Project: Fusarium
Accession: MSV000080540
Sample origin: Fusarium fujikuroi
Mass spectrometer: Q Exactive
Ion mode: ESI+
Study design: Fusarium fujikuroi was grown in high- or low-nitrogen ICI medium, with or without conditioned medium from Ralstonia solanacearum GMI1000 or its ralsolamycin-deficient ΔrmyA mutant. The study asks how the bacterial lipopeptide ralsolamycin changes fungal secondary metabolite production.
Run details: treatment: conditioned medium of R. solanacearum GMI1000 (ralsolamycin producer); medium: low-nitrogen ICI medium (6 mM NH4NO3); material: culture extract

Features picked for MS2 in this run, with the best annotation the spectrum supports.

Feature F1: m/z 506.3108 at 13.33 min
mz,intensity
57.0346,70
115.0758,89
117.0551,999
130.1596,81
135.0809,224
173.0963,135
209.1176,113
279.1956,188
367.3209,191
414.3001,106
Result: Main product ions: 279.1956 C17H27O3+, 173.0963 C12H13O+, 135.0809 C9H11O+, 117.0551 C5H9O3+. Likely formula C28H40O7 ([M+NH4]+, ion C28H44NO7+).

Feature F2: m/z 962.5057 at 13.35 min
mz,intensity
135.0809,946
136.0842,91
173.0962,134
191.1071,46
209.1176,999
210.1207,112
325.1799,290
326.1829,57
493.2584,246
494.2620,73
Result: Unknown.

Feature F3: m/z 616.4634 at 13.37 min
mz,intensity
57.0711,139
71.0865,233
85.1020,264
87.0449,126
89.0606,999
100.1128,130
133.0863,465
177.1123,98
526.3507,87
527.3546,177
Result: Likely formula C30H62O11 ([M+NH4]+, ion C30H66NO11+). Likely class: Organooxygen compounds.
Candidates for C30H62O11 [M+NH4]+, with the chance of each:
CCCCCCCCCCOCCOCCOCCOCCOCCOCCOCCOCCOCCOCCO: 0.46
none of these: 0.54

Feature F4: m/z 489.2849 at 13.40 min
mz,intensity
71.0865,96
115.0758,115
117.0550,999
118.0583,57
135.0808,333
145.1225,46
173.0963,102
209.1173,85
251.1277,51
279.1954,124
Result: The ion is C28H41O7+. Another ion of the same compound would help confirm this.

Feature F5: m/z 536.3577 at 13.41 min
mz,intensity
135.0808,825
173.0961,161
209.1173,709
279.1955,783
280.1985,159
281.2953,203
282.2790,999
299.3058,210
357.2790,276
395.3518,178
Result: The ion is C30H50NO7+. Likely class: Benzene and substituted derivatives.
